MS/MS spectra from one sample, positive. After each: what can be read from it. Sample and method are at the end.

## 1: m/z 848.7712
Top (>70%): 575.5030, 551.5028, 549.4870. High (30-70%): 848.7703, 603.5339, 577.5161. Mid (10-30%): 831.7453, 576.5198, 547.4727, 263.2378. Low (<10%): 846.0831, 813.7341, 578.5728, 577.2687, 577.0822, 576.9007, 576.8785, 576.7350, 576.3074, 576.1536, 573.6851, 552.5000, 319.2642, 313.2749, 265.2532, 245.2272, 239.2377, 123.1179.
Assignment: Lipid: TG 50:2 (C53H98O6, [M+NH4]+). Eluted at 10.3 min.
Assigned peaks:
- 848.7703 C53H102NO6+ precursor
- 831.7453 C53H99O6+ loss of NH3
- 603.5339 C39H71O4+
- 576.5198 C33H70NO6+
- 575.5030 C37H67O4+
- 552.5000 C34H66NO4+
- 551.5028 C35H67O4+
- 549.4870 C35H65O4+
- 547.4727 C35H63O4+
- 313.2749 C19H37O3+
- 265.2532 C18H33O+
- 263.2378 C18H31O+
- 239.2377 C16H31O+

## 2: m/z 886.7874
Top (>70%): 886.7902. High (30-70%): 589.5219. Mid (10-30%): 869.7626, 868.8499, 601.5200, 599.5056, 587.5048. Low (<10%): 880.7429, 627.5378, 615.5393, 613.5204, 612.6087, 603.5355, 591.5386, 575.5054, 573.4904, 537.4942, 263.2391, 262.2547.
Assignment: Lipid: TG 53:4 (C56H100O6, [M+NH4]+). Sum composition; the individual chains are not resolved. Eluted at 10.3 min.
Assigned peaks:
- 886.7902 C56H104NO6+ precursor
- 869.7626 C56H101O6+ loss of NH3
- 613.5204 C40H69O4+
- 612.6087 C42H78NO+
- 601.5200 C39H69O4+
- 599.5056 C39H67O4+
- 591.5386 C38H71O4+
- 589.5219 C38H69O4+
- 587.5048 C38H67O4+
- 262.2547 C18H32N+

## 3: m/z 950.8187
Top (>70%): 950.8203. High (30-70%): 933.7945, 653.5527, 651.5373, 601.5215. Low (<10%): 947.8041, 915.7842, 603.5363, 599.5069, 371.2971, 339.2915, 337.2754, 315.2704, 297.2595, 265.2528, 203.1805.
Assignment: Level 3: TG 58:7 | C61H104O6 | [M+NH4]+. Eluted at 10.3 min.
Assigned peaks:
- 950.8203 C61H108NO6+ precursor
- 933.7945 C61H105O6+ loss of NH3
- 915.7842 C61H103O5+ loss of H2O + NH3
- 653.5527 C43H73O4+
- 651.5373 C43H71O4+
- 603.5363 C39H71O4+
- 601.5215 C39H69O4+
- 339.2915 C21H39O3+
- 337.2754 C21H37O3+
- 315.2704 C22H35O+
- 297.2595 C22H33+

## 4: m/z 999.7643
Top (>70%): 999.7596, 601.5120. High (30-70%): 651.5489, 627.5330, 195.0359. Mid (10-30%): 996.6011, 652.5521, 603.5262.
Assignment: Unassigned. Eluted at 10.4 min.

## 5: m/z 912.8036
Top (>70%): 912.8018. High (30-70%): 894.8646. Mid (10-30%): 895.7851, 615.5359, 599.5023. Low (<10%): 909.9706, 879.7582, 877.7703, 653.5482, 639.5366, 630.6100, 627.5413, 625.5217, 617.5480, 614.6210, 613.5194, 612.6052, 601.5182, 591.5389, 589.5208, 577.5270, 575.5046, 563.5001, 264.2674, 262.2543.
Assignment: Level 3: TG 55:5 | C58H102O6 | [M+NH4]+. Only the total of carbons and double bonds is known. Eluted at 10.4 min.
Assigned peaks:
- 912.8018 C58H106NO6+ precursor
- 877.7703 C58H101O5+ loss of H2O + NH3
- 653.5482 C43H73O4+
- 639.5366 C42H71O4+
- 625.5217 C41H69O4+
- 615.5359 C40H71O4+
- 614.6210 C42H80NO+
- 613.5194 C40H69O4+
- 601.5182 C39H69O4+
- 599.5023 C39H67O4+
- 589.5208 C38H69O4+
- 264.2674 C18H34N+
- 262.2543 C18H32N+

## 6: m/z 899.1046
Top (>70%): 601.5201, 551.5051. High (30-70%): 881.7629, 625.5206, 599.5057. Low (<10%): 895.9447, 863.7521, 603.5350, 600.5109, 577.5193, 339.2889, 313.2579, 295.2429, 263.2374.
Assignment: Not annotated. Eluted at 10.4 min.

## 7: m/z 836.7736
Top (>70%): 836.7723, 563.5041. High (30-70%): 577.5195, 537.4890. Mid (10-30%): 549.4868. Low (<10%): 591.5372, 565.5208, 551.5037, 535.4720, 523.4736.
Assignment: [M+NH4]+ of TG 49:1, C52H98O6 (rule-based lipid annotation). Eluted at 10.4 min.
Assigned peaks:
- 836.7723 C52H102NO6+ precursor
- 591.5372 C38H71O4+
- 577.5195 C37H69O4+
- 565.5208 C36H69O4+
- 563.5041 C36H67O4+
- 551.5037 C35H67O4+
- 549.4868 C35H65O4+
- 537.4890 C34H65O4+
- 535.4720 C34H63O4+

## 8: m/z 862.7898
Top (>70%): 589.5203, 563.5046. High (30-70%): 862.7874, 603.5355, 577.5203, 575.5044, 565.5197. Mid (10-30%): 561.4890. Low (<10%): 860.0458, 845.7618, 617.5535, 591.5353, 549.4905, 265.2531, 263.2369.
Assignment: triacylglycerol; TG 51:2; C54H100O6; [M+NH4]+. Sum composition; the individual chains are not resolved. Eluted at 10.5 min.
Assigned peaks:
- 862.7874 C54H104NO6+ precursor
- 845.7618 C54H101O6+ loss of NH3
- 603.5355 C39H71O4+
- 591.5353 C38H71O4+
- 589.5203 C38H69O4+
- 577.5203 C37H69O4+
- 575.5044 C37H67O4+
- 565.5197 C36H69O4+
- 563.5046 C36H67O4+
- 561.4890 C36H65O4+

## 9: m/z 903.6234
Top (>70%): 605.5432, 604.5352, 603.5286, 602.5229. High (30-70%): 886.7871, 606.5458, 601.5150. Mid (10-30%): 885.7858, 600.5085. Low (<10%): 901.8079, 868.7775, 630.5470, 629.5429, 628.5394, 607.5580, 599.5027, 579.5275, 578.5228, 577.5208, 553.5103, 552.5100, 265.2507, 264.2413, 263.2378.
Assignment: No confident match or formula. Eluted at 10.5 min.

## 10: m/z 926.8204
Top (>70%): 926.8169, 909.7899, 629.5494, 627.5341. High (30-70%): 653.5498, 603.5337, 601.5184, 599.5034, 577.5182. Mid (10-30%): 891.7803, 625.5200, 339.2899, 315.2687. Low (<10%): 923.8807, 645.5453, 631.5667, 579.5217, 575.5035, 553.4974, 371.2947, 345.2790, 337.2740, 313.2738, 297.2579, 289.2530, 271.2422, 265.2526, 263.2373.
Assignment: triacylglycerol; TG 56:5; C59H104O6; [M+NH4]+. Eluted at 10.5 min.
Assigned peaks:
- 926.8169 C59H108NO6+ precursor
- 909.7899 C59H105O6+ loss of NH3
- 891.7803 C59H103O5+ loss of H2O + NH3
- 653.5498 C43H73O4+
- 631.5667 C41H75O4+
- 629.5494 C41H73O4+
- 627.5341 C41H71O4+
- 625.5200 C41H69O4+
- 603.5337 C39H71O4+
- 601.5184 C39H69O4+
- 599.5034 C39H67O4+
- 577.5182 C37H69O4+
- 575.5035 C37H67O4+
- 339.2899 C21H39O3+
- 315.2687 C22H35O+
- 313.2738 C19H37O3+
- 297.2579 C22H33+
- 289.2530 C20H33O+
- 265.2526 C18H33O+
- 263.2373 C18H31O+

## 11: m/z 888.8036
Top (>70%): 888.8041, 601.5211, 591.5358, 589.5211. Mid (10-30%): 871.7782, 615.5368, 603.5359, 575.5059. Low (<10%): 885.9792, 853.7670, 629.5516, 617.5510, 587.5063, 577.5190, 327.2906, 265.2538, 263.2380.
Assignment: triacylglycerol; TG 53:3; C56H102O6; [M+NH4]+. Only the total of carbons and double bonds is known. Eluted at 10.5 min.
Assigned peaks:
- 888.8041 C56H106NO6+ precursor
- 871.7782 C56H103O6+ loss of NH3
- 615.5368 C40H71O4+
- 603.5359 C39H71O4+
- 601.5211 C39H69O4+
- 591.5358 C38H71O4+
- 589.5211 C38H69O4+
- 587.5063 C38H67O4+
- 577.5190 C37H69O4+
- 575.5059 C37H67O4+
- 263.2380 C18H31O+

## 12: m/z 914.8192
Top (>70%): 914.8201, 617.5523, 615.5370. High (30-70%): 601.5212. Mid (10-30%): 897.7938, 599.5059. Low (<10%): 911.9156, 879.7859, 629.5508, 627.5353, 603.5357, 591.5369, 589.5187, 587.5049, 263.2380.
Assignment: [M+NH4]+ of TG 55:4, C58H104O6 (rule-based lipid annotation). Eluted at 10.5 min.
Assigned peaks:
- 914.8201 C58H108NO6+ precursor
- 897.7938 C58H105O6+ loss of NH3
- 627.5353 C41H71O4+
- 617.5523 C40H73O4+
- 615.5370 C40H71O4+
- 603.5357 C39H71O4+
- 601.5212 C39H69O4+
- 599.5059 C39H67O4+
- 589.5187 C38H69O4+

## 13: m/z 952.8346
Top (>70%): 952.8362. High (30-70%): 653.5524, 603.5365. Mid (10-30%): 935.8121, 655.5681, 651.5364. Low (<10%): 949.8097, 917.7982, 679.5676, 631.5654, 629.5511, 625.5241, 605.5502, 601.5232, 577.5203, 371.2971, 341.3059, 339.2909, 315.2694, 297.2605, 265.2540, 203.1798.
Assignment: [M+NH4]+ of TG 58:6, C61H106O6 (rule-based lipid annotation). Eluted at 10.6 min.
Assigned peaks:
- 952.8362 C61H110NO6+ precursor
- 935.8121 C61H107O6+ loss of NH3
- 917.7982 C61H105O5+ loss of H2O + NH3
- 679.5676 C45H75O4+
- 655.5681 C43H75O4+
- 653.5524 C43H73O4+
- 651.5364 C43H71O4+
- 631.5654 C41H75O4+
- 625.5241 C41H69O4+
- 605.5502 C39H73O4+
- 603.5365 C39H71O4+
- 601.5232 C39H69O4+
- 577.5203 C37H69O4+
- 339.2909 C21H39O3+
- 315.2694 C22H35O+

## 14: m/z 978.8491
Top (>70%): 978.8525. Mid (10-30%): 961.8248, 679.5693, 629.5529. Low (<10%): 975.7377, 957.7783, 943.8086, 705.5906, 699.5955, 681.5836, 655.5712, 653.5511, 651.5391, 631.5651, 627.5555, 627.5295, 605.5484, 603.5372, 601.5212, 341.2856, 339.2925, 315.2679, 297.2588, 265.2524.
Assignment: Lipid: TG 60:7 (C63H108O6, [M+NH4]+). Eluted at 10.6 min.
Assigned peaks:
- 978.8525 C63H112NO6+ precursor
- 961.8248 C63H109O6+ loss of NH3
- 943.8086 C63H107O5+ loss of H2O + NH3
- 681.5836 C45H77O4+
- 679.5693 C45H75O4+
- 653.5511 C43H73O4+
- 651.5391 C43H71O4+
- 631.5651 C41H75O4+
- 629.5529 C41H73O4+
- 603.5372 C39H71O4+
- 601.5212 C39H69O4+
- 315.2679 C22H35O+
- 297.2588 C22H33+

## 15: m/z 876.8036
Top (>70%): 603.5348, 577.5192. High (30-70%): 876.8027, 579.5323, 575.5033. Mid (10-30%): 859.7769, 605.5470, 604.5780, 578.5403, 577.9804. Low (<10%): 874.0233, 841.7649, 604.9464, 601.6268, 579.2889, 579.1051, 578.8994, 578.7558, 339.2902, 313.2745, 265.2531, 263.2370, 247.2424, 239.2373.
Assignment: triacylglycerol; TG 52:2; C55H102O6; [M+NH4]+. Eluted at 10.6 min.
Assigned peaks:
- 876.8027 C55H106NO6+ precursor
- 859.7769 C55H103O6+ loss of NH3
- 603.5348 C39H71O4+
- 579.5323 C37H71O4+
- 577.5192 C37H69O4+
- 575.5033 C37H67O4+
- 265.2531 C18H33O+

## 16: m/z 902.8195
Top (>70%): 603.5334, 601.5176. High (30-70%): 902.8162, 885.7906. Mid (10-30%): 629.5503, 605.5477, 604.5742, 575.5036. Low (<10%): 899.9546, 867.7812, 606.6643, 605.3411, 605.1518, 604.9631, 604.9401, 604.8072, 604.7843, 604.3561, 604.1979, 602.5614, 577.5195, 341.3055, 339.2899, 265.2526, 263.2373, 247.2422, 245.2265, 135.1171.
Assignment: Lipid: TG 54:3 (C57H104O6, [M+NH4]+). Only the total of carbons and double bonds is known. Eluted at 10.6 min.
Assigned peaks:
- 902.8162 C57H108NO6+ precursor
- 885.7906 C57H105O6+ loss of NH3
- 867.7812 C57H103O5+ loss of H2O + NH3
- 629.5503 C41H73O4+
- 605.5477 C39H73O4+
- 603.5334 C39H71O4+
- 601.5176 C39H69O4+
- 577.5195 C37H69O4+
- 575.5036 C37H67O4+
- 341.3055 C21H41O3+
- 339.2899 C21H39O3+
- 265.2526 C18H33O+
- 263.2373 C18H31O+

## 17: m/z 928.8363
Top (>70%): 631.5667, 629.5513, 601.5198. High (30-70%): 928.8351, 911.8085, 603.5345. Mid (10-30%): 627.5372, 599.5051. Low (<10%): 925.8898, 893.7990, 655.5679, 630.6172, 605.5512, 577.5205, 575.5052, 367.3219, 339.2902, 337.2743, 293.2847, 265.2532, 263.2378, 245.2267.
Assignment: triacylglycerol; TG 56:4; C59H106O6; [M+NH4]+. Only the total of carbons and double bonds is known. Eluted at 10.6 min.
Assigned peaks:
- 928.8351 C59H110NO6+ precursor
- 911.8085 C59H107O6+ loss of NH3
- 893.7990 C59H105O5+ loss of H2O + NH3
- 655.5679 C43H75O4+
- 631.5667 C41H75O4+
- 629.5513 C41H73O4+
- 627.5372 C41H71O4+
- 605.5512 C39H73O4+
- 603.5345 C39H71O4+
- 601.5198 C39H69O4+
- 599.5051 C39H67O4+
- 339.2902 C21H39O3+
- 265.2532 C18H33O+
- 263.2378 C18H31O+

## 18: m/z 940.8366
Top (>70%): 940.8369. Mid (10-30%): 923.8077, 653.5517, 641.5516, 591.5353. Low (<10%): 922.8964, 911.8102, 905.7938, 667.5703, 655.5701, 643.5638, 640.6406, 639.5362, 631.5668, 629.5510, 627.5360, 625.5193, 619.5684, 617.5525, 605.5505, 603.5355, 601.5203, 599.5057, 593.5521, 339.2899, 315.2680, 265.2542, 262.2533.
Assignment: [M+NH4]+ of TG 57:5, C60H106O6 (rule-based lipid annotation). Eluted at 10.6 min.
Assigned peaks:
- 940.8369 C60H110NO6+ precursor
- 923.8077 C60H107O6+ loss of NH3
- 911.8102 C59H107O6+ loss of CH3N
- 905.7938 C60H105O5+ loss of H2O + NH3
- 667.5703 C44H75O4+
- 655.5701 C43H75O4+
- 653.5517 C43H73O4+
- 643.5638 C42H75O4+
- 641.5516 C42H73O4+
- 640.6406 C44H82NO+
- 639.5362 C42H71O4+
- 631.5668 C41H75O4+
- 629.5510 C41H73O4+
- 627.5360 C41H71O4+
- 625.5193 C41H69O4+
- 619.5684 C40H75O4+
- 617.5525 C40H73O4+
- 605.5505 C39H73O4+
- 603.5355 C39H71O4+
- 601.5203 C39H69O4+
- 599.5057 C39H67O4+
- 593.5521 C38H73O4+
- 591.5353 C38H71O4+
- 339.2899 C21H39O3+
- 315.2680 C22H35O+
- 265.2542 C18H33O+
- 262.2533 C18H32N+

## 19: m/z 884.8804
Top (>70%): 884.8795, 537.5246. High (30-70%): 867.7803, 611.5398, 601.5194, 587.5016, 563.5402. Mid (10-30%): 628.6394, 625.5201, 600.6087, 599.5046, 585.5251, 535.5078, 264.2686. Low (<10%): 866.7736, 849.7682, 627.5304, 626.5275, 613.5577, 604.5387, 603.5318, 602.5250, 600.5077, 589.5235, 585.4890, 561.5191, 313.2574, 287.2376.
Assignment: No confident match or formula. Eluted at 10.7 min.

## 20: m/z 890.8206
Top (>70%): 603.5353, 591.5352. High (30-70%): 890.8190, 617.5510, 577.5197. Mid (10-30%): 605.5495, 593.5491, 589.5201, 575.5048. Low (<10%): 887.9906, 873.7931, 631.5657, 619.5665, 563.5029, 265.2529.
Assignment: Level 3: TG 53:2 | C56H104O6 | [M+NH4]+. Eluted at 10.7 min.
Assigned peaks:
- 890.8190 C56H108NO6+ precursor
- 873.7931 C56H105O6+ loss of NH3
- 617.5510 C40H73O4+
- 605.5495 C39H73O4+
- 603.5353 C39H71O4+
- 593.5491 C38H73O4+
- 591.5352 C38H71O4+
- 589.5201 C38H69O4+
- 577.5197 C37H69O4+
- 575.5048 C37H67O4+
- 265.2529 C18H33O+

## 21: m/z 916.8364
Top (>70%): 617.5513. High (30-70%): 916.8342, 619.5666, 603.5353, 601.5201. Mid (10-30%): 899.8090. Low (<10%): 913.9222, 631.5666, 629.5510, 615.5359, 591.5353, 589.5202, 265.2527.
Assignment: [M+NH4]+ of TG 55:3, C58H106O6 (rule-based lipid annotation). Eluted at 10.7 min.
Assigned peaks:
- 916.8342 C58H110NO6+ precursor
- 899.8090 C58H107O6+ loss of NH3
- 629.5510 C41H73O4+
- 619.5666 C40H75O4+
- 617.5513 C40H73O4+
- 615.5359 C40H71O4+
- 603.5353 C39H71O4+
- 601.5201 C39H69O4+
- 589.5202 C38H69O4+

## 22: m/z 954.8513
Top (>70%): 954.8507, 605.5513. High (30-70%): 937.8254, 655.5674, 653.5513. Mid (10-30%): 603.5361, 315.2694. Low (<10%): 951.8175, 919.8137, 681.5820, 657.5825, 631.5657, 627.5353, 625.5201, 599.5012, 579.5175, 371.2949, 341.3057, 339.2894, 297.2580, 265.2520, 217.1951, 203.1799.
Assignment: triacylglycerol; TG 58:5; C61H108O6; [M+NH4]+. Eluted at 10.7 min.
Assigned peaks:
- 954.8507 C61H112NO6+ precursor
- 937.8254 C61H109O6+ loss of NH3
- 919.8137 C61H107O5+ loss of H2O + NH3
- 681.5820 C45H77O4+
- 657.5825 C43H77O4+
- 655.5674 C43H75O4+
- 653.5513 C43H73O4+
- 631.5657 C41H75O4+
- 627.5353 C41H71O4+
- 605.5513 C39H73O4+
- 603.5361 C39H71O4+
- 371.2949 C25H39O2+
- 341.3057 C21H41O3+
- 339.2894 C21H39O3+
- 315.2694 C22H35O+
- 297.2580 C22H33+

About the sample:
Species named by the depositors: Homo sapiens/Rattus norvegicus
Method: QTOF positive mode
Dataset: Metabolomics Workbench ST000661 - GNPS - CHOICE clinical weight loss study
